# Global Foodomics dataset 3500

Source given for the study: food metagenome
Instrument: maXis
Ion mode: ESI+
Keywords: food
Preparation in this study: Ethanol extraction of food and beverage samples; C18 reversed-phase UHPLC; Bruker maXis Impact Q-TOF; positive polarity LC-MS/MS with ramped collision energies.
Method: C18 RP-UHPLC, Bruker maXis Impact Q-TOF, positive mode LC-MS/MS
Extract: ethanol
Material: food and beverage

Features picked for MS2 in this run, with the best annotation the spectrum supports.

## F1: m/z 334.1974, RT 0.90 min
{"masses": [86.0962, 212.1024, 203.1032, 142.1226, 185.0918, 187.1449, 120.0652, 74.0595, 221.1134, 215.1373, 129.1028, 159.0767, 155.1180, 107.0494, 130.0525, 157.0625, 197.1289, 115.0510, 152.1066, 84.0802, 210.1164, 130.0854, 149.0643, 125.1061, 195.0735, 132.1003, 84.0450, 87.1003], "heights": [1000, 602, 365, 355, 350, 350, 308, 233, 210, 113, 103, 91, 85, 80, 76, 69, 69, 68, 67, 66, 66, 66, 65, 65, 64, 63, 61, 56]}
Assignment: Ion C14H28N3O6+, likely [M+H]+ of C14H27N3O6; structure open. Likely class: Polypeptides. Estimated probability 0.92.
Peaks:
  74.0595 C3H8NO+
  84.0450 C4H6NO+
  84.0802 C5H10N+
  86.0962 C5H12N+
  107.0494 C7H7O+
  115.0510 C4H7N2O2+
  120.0652 C4H10NO3+
  129.1028 C6H13N2O+
  130.0854 C6H12NO2+
  142.1226 C8H16NO+ loss of C6H12N2O5
  152.1066 C9H14NO+ loss of C5H14N2O5
  155.1180 C8H15N2O+ loss of C6H13NO5
  159.0767 C6H11N2O3+ loss of C8H17NO3
  185.0918 C8H13N2O3+ loss of C6H15NO3
  187.1449 C9H19N2O2+ loss of C5H9NO4
  197.1289 C10H17N2O2+ loss of C4H11NO4
  203.1032 C8H15N2O4+ loss of C6H13NO2
  221.1134 C8H17N2O5+ loss of C6H11NO

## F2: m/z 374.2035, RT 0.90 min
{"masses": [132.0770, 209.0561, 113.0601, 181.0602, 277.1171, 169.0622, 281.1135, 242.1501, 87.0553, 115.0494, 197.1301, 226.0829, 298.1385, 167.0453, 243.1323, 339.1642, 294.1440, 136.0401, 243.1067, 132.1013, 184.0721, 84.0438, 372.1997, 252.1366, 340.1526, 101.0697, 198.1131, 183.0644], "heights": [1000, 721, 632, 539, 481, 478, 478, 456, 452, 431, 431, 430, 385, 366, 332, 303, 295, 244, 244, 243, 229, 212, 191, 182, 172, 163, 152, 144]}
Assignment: Ion C15H28N5O6+, likely [M+H]+ of C15H27N5O6; structure open. Estimated probability 0.97.
Structure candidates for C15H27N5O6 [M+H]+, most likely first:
  Asn-Gln-Leu, CC(C)CC(NC(=O)C(CCC(N)=O)NC(=O)C(N)CC(N)=O)C(=O)O, p=30%
  Asn-Gln-Ile, CCC(C)C(NC(=O)C(CCC(N)=O)NC(=O)C(N)CC(N)=O)C(=O)O, p=10%
  none of these, p=60%
Peaks:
  84.0438 C4H6NO+
  87.0553 C3H7N2O+
  113.0601 C6H9O2+
  115.0494 C4H7N2O2+
  132.0770 C4H10N3O2+
  132.1013 C6H14NO2+
  136.0401 C7H6NO2+
  167.0453 C7H7N2O3+
  181.0602 C8H9N2O3+ loss of C7H19N3O3
  184.0721 C7H10N3O3+ loss of C8H18N2O3
  198.1131 C10H16NO3+ loss of C5H12N4O3
  226.0829 C9H12N3O4+ loss of C6H16N2O2
  242.1501 C11H20N3O3+ loss of C4H8N2O3
  243.1323 C9H17N5O3+•
  277.1171 C12H15N5O3+•
  281.1135 C13H17N2O5+ loss of C2H11N3O
  294.1440 C14H20N3O4+ loss of CH8N2O2

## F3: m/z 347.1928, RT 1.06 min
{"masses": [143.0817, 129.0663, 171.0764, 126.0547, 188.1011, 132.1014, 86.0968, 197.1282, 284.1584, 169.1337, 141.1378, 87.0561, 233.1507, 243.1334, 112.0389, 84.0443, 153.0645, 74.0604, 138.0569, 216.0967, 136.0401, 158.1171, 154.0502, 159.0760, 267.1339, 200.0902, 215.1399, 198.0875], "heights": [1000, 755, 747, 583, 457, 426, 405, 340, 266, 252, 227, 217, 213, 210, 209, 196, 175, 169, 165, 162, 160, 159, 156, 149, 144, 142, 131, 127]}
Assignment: Ion C14H27N4O6+, likely [M+H]+ of C14H26N4O6; structure open. Estimated probability 1.00.
Structure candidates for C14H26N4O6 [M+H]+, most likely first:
  Asn-Thr-Leu, CC(C)CC(NC(=O)C(NC(=O)C(N)CC(N)=O)C(C)O)C(=O)O, p=18%
  Asn-Thr-Ile, CCC(C)C(NC(=O)C(NC(=O)C(N)CC(N)=O)C(C)O)C(=O)O, p=5%
  none of these, p=77%
Peaks:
  74.0604 C3H8NO+
  84.0443 C4H6NO+
  86.0968 C5H12N+
  87.0561 C3H7N2O+
  112.0389 C5H6NO2+
  126.0547 C6H8NO2+
  129.0663 C5H9N2O2+
  132.1014 C6H14NO2+
  136.0401 C7H6NO2+
  141.1378 C8H17N2+
  143.0817 C6H11N2O2+
  154.0502 C7H8NO3+ loss of C7H19N3O3
  158.1171 C8H16NO2+ loss of C6H11N3O4
  159.0760 C6H11N2O3+ loss of C8H16N2O3
  169.1337 C9H17N2O+ loss of C5H10N2O5
  171.0764 C7H11N2O3+ loss of C7H16N2O3
  197.1282 C10H17N2O2+ loss of C4H10N2O4
  198.0875 C8H12N3O3+ loss of C6H15NO3
  200.0902 C7H12N4O3+•
  215.1399 C10H19N2O3+ loss of C4H8N2O3
  243.1334 C11H19N2O4+ loss of C3H8N2O2
  267.1339 C13H19N2O4+ loss of CH8N2O2

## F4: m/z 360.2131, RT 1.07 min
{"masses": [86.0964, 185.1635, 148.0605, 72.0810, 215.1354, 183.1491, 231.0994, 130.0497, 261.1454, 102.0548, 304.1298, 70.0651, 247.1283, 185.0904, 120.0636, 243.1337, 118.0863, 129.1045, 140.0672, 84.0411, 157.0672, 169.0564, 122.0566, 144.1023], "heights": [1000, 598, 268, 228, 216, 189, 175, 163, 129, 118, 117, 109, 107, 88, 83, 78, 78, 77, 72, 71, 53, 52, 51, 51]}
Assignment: Ion C16H30N3O6+, likely [M+H]+ of C16H29N3O6; structure open. Estimated probability 0.94.
Peaks:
  70.0651 C4H8N+
  72.0810 C4H10N+
  86.0964 C5H12N+
  102.0548 C4H8NO2+
  118.0863 C5H12NO2+
  130.0497 C5H8NO3+
  144.1023 C7H14NO2+
  148.0605 C5H10NO4+
  183.1491 C10H19N2O+ loss of C6H11NO5
  243.1337 C11H19N2O4+ loss of C5H11NO2
  247.1283 C10H19N2O5+ loss of C6H11NO
  261.1454 C11H21N2O5+ loss of C5H9NO

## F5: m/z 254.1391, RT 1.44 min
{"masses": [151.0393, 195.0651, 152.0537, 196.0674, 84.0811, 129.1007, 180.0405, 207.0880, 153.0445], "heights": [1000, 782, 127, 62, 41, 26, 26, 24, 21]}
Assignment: Ion C13H20NO4+, likely [M]+ of C13H20NO4; structure open. Estimated probability 0.93.
Structure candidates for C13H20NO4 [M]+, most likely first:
  2-(4-hydroxy-3-methoxybenzoyl)oxyethyl-trimethylazanium, COc1cc(C(=O)OCC[N+](C)(C)C)ccc1O (in silico), p=19%
  none of these, p=81%
Peaks:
  84.0811 C5H10N+ loss of C8H10O4
  151.0393 C8H7O3+ loss of C5H13NO
  195.0651 C10H11O4+ loss of C3H9N

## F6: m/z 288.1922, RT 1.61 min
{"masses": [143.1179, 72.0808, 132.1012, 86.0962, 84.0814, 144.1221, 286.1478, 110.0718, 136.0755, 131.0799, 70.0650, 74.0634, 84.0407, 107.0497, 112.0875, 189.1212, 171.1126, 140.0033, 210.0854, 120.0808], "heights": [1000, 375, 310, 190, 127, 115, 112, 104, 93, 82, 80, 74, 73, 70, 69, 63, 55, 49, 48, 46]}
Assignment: Ion C13H26N3O4+, likely [M+H]+ of C13H25N3O4; structure open. Estimated probability 0.95.
Structure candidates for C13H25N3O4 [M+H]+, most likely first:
  Ala-Val-Val, CC(N)C(=O)NC(C(=O)NC(C(=O)O)C(C)C)C(C)C, p=35%
  Val-Ala-Val, CC(NC(=O)C(N)C(C)C)C(=O)NC(C(=O)O)C(C)C, p=4%
  none of these, p=61%
Peaks:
  70.0650 C4H8N+
  72.0808 C4H10N+
  84.0814 C5H10N+
  86.0962 C5H12N+
  107.0497 C7H7O+ loss of C6H19N3O3
  110.0718 C5H8N3+ loss of C8H18O4
  112.0875 C5H10N3+ loss of C8H16O4
  120.0808 C8H10N+ loss of C5H16N2O4
  132.1012 C6H14NO2+ loss of C7H12N2O2
  136.0755 C8H10NO+ loss of C5H16N2O3
  143.1179 C7H15N2O+ loss of C6H11NO3
  171.1126 C8H15N2O2+ loss of C5H11NO2

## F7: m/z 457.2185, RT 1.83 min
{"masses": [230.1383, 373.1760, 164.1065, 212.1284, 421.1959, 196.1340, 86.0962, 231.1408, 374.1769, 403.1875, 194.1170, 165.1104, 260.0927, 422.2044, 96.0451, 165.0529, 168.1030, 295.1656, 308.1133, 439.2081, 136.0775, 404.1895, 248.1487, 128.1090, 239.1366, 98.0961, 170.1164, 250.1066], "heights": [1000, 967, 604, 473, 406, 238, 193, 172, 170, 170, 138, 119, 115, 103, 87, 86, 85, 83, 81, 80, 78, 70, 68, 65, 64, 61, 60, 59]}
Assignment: Ion C21H33N2O9+, likely [M+H]+ of C21H32N2O9; structure open. Estimated probability 0.96.
Peaks:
  86.0962 C5H12N+
  96.0451 C5H6NO+
  98.0961 C6H12N+
  164.1065 C10H14NO+
  194.1170 C11H16NO2+
  196.1340 C11H18NO2+
  212.1284 C11H18NO3+
  230.1383 C11H20NO4+
  248.1487 C11H22NO5+
  250.1066 C13H16NO4+
  295.1656 C15H23N2O4+ loss of C6H10O5
  308.1133 C15H18NO6+ loss of C6H15NO3
  373.1760 C20H25N2O5+ loss of CH8O4
  403.1875 C21H27N2O6+ loss of 3 H2O
  421.1959 C21H29N2O7+ loss of 2 H2O
  422.2044 C21H30N2O7+•
  439.2081 C21H31N2O8+ loss of H2O

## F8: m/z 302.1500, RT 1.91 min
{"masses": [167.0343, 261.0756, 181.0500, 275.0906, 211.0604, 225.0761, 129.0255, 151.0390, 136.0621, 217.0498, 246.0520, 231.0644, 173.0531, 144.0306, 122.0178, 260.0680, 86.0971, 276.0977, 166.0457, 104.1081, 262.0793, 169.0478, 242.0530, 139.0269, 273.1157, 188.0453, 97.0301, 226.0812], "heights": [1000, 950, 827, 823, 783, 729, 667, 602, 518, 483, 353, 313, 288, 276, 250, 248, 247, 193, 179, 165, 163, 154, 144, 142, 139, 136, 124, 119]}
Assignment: Unknown.

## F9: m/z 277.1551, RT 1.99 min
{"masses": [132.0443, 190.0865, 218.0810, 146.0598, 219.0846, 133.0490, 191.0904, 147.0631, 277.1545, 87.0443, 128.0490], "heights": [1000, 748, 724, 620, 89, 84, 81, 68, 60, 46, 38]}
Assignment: Ion formula probably C15H21N2O3+. Estimated probability 0.81.
Structure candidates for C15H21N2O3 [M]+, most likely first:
  C[N+](C)(C)CCOC(=O)CC1C(=O)Nc2ccccc21 (in silico), p=13%
  none of these, p=87%
Peaks:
  87.0443 C4H7O2+ loss of C11H14N2O
  132.0443 C8H6NO+ loss of C7H15NO2
  146.0598 C9H8NO+ loss of C6H13NO2
  190.0865 C11H12NO2+ loss of C4H9NO
  218.0810 C12H12NO3+ loss of C3H9N
  277.1545 precursor

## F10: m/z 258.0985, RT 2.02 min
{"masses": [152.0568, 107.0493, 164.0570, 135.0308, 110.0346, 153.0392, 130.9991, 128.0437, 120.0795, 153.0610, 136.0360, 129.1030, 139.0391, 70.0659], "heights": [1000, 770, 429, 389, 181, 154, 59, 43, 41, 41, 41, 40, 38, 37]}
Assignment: Ion C12H12N5O2+, likely [M+H]+ of C12H11N5O2; structure open. Estimated probability 0.98.
Structure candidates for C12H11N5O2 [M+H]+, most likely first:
  2-[(4-hydroxyphenyl)methylamino]-1,7-dihydropurin-6-one, O=c1[nH]c(NCc2ccc(O)cc2)nc2nc[nH]c12, p=48%
  none of these, p=52%
Peaks:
  107.0493 C7H7O+ loss of C5H5N5O
  110.0346 C4H4N3O+ loss of C8H8N2O
  135.0308 C5H3N4O+ loss of C7H9NO
  152.0568 C5H6N5O+ loss of C7H6O
  164.0570 C6H6N5O+ loss of C6H6O

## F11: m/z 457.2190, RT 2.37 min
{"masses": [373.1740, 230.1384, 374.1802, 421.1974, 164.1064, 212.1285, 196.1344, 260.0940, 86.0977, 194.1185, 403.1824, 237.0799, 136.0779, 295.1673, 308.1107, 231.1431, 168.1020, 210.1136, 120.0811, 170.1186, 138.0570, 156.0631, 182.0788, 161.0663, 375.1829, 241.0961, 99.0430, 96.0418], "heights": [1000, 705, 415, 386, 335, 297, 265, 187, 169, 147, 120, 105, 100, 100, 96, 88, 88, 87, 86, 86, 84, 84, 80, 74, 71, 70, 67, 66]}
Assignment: Ion C21H33N2O9+, likely [M+H]+ of C21H32N2O9; structure open. Likely class: Carboxylic acids and derivatives. Estimated probability 0.94.
Peaks:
  120.0811 C8H10N+
  164.1064 C10H14NO+
  168.1020 C9H14NO2+
  194.1185 C11H16NO2+
  212.1285 C11H18NO3+
  230.1384 C11H20NO4+
  373.1740 C17H27NO8+•
  403.1824 C18H29NO9+•
  421.1974 C21H29N2O7+ loss of 2 H2O

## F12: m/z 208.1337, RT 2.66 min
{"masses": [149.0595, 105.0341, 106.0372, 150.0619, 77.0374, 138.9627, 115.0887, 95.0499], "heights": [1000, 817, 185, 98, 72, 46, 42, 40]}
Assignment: Ion C12H18NO2+, likely [M]+ of C12H18NO2; structure open. Estimated probability 0.92.
Structure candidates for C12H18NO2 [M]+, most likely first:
  Benzoylcholine, C[N+](C)(C)CCOC(=O)c1ccccc1, p=33%
  none of these, p=67%
Peaks:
  105.0341 C7H5O+ loss of C5H13NO
  149.0595 C9H9O2+ loss of C3H9N

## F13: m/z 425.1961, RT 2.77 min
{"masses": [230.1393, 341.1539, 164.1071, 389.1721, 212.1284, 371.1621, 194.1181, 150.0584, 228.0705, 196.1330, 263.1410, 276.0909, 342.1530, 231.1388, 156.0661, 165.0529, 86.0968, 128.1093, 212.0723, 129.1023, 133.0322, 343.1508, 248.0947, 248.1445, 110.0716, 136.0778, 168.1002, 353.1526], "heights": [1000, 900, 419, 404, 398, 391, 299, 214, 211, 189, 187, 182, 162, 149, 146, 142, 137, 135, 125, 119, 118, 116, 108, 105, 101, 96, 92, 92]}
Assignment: Ion C17H33N2O8S+, likely [M+H]+ of C17H32N2O8S; structure open. Estimated probability 0.92.
Structure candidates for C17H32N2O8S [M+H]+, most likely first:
  CSCCC(NC(=O)C(CC(C)C)NCC(=O)C(O)C(O)C(O)CO)C(=O)O (in silico), p=9%
  CCC(C)C(NCC(=O)C(O)C(O)C(O)CO)C(=O)NC(CCSC)C(=O)O (in silico), p=3%
  none of these, p=88%
Peaks:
  86.0968 C5H12N+
  129.1023 C6H13N2O+
  133.0322 C5H9O2S+
  150.0584 C5H12NO2S+
  156.0661 C7H10NO3+
  164.1071 C10H14NO+
  194.1181 C11H16NO2+
  196.1330 C11H18NO2+
  212.1284 C11H18NO3+
  228.0705 C6H14NO8+ loss of C11H19NS
  230.1393 C11H20NO4+ loss of C6H13NO4S
  231.1388 C15H19O2+ loss of C2H14N2O6S
  248.0947 C10H18NO4S+ loss of C7H15NO4
  276.0909 C11H18NO5S+ loss of C6H15NO3
  341.1539 C16H25N2O4S+ loss of CH8O4
  343.1508 C15H23N2O7+ loss of C2H10OS
  353.1526 C17H25N2O4S+ loss of H8O4
  371.1621 C17H27N2O5S+ loss of 3 H2O

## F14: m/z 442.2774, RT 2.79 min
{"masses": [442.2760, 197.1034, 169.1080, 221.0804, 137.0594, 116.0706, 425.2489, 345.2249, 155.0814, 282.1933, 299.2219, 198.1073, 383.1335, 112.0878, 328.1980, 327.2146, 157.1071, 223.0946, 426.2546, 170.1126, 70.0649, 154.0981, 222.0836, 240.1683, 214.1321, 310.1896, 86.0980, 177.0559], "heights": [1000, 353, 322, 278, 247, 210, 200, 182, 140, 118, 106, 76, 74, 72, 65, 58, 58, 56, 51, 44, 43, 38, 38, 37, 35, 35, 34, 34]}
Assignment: Ion C19H36N7O5+, likely [M+H]+ of C19H35N7O5; structure open. Estimated probability 0.98.
Structure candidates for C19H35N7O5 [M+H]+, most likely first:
  CCC(C)C(NC(=O)CNC(=O)C(N)CCCNC(=N)N)C(=O)N1CCCC1C(=O)O (in silico), p=6%
  CC(C)CC(NC(=O)CNC(=O)C(N)CCCNC(=N)N)C(=O)N1CCCC1C(=O)O (in silico), p=4%
  none of these, p=90%
Peaks:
  70.0649 C4H8N+
  112.0878 C5H10N3+
  116.0706 C5H10NO2+
  137.0594 C8H9O2+
  154.0981 C7H12N3O+
  155.0814 C7H11N2O2+
  169.1080 C7H13N4O+
  197.1034 C8H13N4O2+
  221.0804 C12H13O4+
  223.0946 C8H11N6O2+
  240.1683 C10H20N6O+•
  282.1933 C13H24N5O2+ loss of C6H12N2O3
  327.2146 C14H27N6O3+ loss of C5H9NO2
  328.1980 C14H26N5O4+ loss of C5H10N2O
  345.2249 C14H29N6O4+ loss of C5H7NO
  442.2760 precursor

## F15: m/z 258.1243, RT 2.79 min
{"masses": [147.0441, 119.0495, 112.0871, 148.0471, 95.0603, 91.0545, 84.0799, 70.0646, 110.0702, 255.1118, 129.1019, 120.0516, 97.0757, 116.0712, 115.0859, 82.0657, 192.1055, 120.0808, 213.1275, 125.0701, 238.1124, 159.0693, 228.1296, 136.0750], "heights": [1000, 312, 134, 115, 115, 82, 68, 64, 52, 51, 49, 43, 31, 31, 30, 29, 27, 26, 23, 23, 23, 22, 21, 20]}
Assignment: Level 3: related to the [M+H]+ ion of N-[2-(1H-imidazol-5-yl)ethyl]-3-phenylprop-2-enamide, O=C(C=Cc1ccccc1)NCCc1c[nH]cn1, with +O (+15.9949 Da). That gives C14H15N3O2 ([M+H]+). The formula is firmer than the structure.
Peaks:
  95.0603 C5H7N2+ loss of C9H9NO2
  112.0871 C5H10N3+ loss of C9H6O2
  119.0495 C8H7O+ loss of C6H9N3O
  120.0808 C8H10N+ loss of C6H6N2O2
  147.0441 C9H7O2+ loss of C5H9N3

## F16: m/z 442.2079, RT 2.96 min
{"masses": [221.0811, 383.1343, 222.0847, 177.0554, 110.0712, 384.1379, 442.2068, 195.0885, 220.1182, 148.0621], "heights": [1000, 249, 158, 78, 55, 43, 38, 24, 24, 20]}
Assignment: Ion C21H32NO9+, likely [M]+ of C21H32NO9; structure open. Estimated probability 0.91.
Structure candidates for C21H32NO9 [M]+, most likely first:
  COc1cc(C=CC(=O)OCC[N+](C)(C)C)ccc1OC1OC(CO)C(O)C(O)C1O (in silico), p=19%
  none of these, p=81%
Peaks:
  177.0554 C10H9O3+
  221.0811 C12H13O4+
  383.1343 C18H23O9+ loss of C3H9N
  442.2068 precursor

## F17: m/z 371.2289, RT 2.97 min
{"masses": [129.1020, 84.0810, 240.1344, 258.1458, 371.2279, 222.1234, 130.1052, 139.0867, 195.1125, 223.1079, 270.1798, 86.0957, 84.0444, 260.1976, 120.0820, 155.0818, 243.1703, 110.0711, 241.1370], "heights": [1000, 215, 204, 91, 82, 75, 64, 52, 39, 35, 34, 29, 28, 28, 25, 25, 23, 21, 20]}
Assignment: Composition C17H31N4O5+; not identified further. Estimated probability 1.00.
Structure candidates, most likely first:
  Glu-Lys-Leu, CC(C)CC(NC(=O)C(CCCCN)NC(=O)C(N)CCC(=O)O)C(=O)O as [M+H-H2O]+, p=6%
  CC(C)CC(NC(=O)C(CCCCN)NC(=O)C1CCC(=O)N1)C(=O)O as [M+H]+ (in silico), p=4%
  Glu-Lys-Ile, CCC(C)C(NC(=O)C(CCCCN)NC(=O)C(N)CCC(=O)O)C(=O)O as [M+H-H2O]+, p=4%
  none of these, p=86%
Peaks:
  84.0810 C5H10N+
  129.1020 C6H13N2O+
  139.0867 C7H11N2O+
  222.1234 C11H16N3O2+ loss of C6H15NO3
  240.1344 C11H18N3O3+ loss of C6H13NO2
  371.2279 precursor

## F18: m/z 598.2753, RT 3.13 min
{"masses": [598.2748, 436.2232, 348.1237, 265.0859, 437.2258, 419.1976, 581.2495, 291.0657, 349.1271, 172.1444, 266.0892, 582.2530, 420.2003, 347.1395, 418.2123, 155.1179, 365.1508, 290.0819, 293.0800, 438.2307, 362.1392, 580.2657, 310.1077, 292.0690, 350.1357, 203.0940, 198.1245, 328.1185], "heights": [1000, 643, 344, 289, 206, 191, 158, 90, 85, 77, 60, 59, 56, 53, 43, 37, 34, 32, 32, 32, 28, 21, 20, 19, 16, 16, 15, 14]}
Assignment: Ion C31H40N3O9+, likely [M+H]+ of C31H39N3O9; structure open. Estimated probability 0.96.
Structure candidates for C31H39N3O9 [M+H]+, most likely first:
  O=C1C=Cc2ccc(OC3OC(CO)C(O)C(O)C3O)c(c2)Oc2ccc(cc2)C=CC(=O)NCCCNCCCCN1, p=46%
  O=C1C=Cc2ccc(cc2)Oc2cc(ccc2OC2OC(CO)C(O)C(O)C2O)C=CC(=O)NCCCNCCCCN1 (in silico), p=6%
  none of these, p=48%
Peaks:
  155.1179 C8H15N2O+
  172.1444 C8H18N3O+
  265.0859 C17H13O3+
  290.0819 C18H12NO3+
  291.0657 C18H11O4+
  293.0800 C18H13O4+
  347.1395 C21H19N2O3+
  348.1237 C21H18NO4+
  362.1392 C22H20NO4+
  365.1508 C21H21N2O4+
  418.2123 C25H28N3O3+ loss of C6H12O6
  419.1976 C25H27N2O4+ loss of C6H13NO5
  436.2232 C25H30N3O4+ loss of C6H10O5
  581.2495 C31H37N2O9+ loss of NH3
  598.2748 precursor

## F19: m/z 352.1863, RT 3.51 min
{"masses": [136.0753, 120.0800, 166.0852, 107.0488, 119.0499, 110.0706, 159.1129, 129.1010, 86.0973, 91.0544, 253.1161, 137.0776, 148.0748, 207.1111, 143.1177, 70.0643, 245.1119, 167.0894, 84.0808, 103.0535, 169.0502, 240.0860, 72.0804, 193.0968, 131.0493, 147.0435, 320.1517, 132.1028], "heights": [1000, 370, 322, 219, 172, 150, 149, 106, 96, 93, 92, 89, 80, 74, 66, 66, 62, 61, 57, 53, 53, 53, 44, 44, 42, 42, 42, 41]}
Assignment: Ion C17H26N3O5+, likely [M+H]+ of C17H25N3O5; structure open. Estimated probability 0.95.
Peaks:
  70.0643 C4H8N+
  72.0804 C4H10N+
  84.0808 C5H10N+
  86.0973 C5H12N+
  91.0544 C7H7+
  103.0535 C8H7+
  107.0488 C7H7O+
  110.0706 C5H8N3+
  119.0499 C8H7O+
  120.0800 C8H10N+
  131.0493 C9H7O+
  132.1028 C6H14NO2+
  136.0753 C8H10NO+
  143.1177 C7H15N2O+
  147.0435 C9H7O2+
  148.0748 C9H10NO+
  159.1129 C7H15N2O2+ loss of C10H11NO3
  169.0502 C8H9O4+ loss of C9H17N3O
  193.0968 C10H13N2O2+ loss of C7H13NO3
  240.0860 C11H14NO5+ loss of C6H12N2

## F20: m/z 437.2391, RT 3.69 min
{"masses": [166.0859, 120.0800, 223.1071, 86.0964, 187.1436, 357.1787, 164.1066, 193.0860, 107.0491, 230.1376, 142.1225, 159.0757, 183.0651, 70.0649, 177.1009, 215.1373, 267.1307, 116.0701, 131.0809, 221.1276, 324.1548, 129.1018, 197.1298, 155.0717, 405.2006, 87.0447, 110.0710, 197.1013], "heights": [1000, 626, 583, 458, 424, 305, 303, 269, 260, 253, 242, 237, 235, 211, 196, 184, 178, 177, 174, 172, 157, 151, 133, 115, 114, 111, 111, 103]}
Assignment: Ion C21H33N4O6+, likely [M+H]+ of C21H32N4O6; structure open. Estimated probability 0.93.
Structure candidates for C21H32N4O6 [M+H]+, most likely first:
  CC(C)CC(N)C(=O)NC(C(=O)NCC(=O)NC(Cc1ccccc1)C(=O)O)C(C)O (in silico), p=7%
  CCC(C)C(N)C(=O)NC(C(=O)NCC(=O)NC(Cc1ccccc1)C(=O)O)C(C)O (in silico), p=4%
  none of these, p=89%
Peaks:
  70.0649 C4H8N+
  86.0964 C5H12N+
  87.0447 C4H7O2+
  107.0491 C7H7O+
  110.0710 C5H8N3+
  116.0701 C5H10NO2+
  120.0800 C8H10N+
  129.1018 C6H13N2O+
  131.0809 C5H11N2O2+
  142.1225 C8H16NO+
  159.0757 C6H11N2O3+
  164.1066 C10H14NO+
  166.0859 C9H12NO2+
  183.0651 C9H11O4+
  187.1436 C9H19N2O2+
  193.0860 C11H13O3+
  197.1013 C7H17O6+
  221.1276 C12H17N2O2+
  223.1071 C11H15N2O3+
  267.1307 C8H19N4O6+ loss of C13H14
  324.1548 C15H22N3O5+ loss of C6H11NO

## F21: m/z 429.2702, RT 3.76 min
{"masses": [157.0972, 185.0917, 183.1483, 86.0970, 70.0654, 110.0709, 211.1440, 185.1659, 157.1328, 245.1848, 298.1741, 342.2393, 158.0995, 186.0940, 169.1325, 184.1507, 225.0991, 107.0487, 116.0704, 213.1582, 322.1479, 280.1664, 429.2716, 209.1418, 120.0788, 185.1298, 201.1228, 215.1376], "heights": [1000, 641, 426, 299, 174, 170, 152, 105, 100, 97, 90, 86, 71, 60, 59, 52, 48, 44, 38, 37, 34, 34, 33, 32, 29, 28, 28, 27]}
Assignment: Ion C20H37N4O6+, likely [M+H]+ of C20H36N4O6; structure open. Estimated probability 0.99.
Peaks:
  70.0654 C4H8N+
  86.0970 C5H12N+
  107.0487 C7H7O+
  110.0709 C5H8N3+
  157.0972 C7H13N2O2+
  157.1328 C8H17N2O+
  183.1483 C10H19N2O+
  185.0917 C8H13N2O3+
  211.1440 C11H19N2O2+
  225.0991 C9H13N4O3+
  342.2393 C17H32N3O4+ loss of C3H5NO2
  429.2716 precursor

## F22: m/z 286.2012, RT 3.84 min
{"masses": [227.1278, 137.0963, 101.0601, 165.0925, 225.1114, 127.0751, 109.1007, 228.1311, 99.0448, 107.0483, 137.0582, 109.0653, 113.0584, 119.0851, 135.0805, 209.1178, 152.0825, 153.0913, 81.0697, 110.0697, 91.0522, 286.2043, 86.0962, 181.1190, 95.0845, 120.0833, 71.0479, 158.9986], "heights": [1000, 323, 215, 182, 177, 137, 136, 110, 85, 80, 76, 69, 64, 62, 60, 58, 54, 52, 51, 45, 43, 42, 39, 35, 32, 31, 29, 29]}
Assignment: Composition C15H28NO4+; not identified further. Estimated probability 0.99.
Peaks:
  81.0697 C6H9+
  99.0448 C5H7O2+ loss of C10H21NO2
  101.0601 C5H9O2+ loss of C10H19NO2
  107.0483 C7H7O+ loss of C8H21NO3
  109.0653 C7H9O+ loss of C8H19NO3
  109.1007 C8H13+ loss of C7H15NO4
  119.0851 C9H11+ loss of C6H17NO4
  127.0751 C7H11O2+ loss of C8H17NO2
  135.0805 C9H11O+ loss of C6H17NO3
  137.0963 C9H13O+ loss of C6H15NO3
  153.0913 C9H13O2+ loss of C6H15NO2
  209.1178 C12H17O3+ loss of C3H11NO
  227.1278 C12H19O4+ loss of C3H9N
  286.2043 precursor
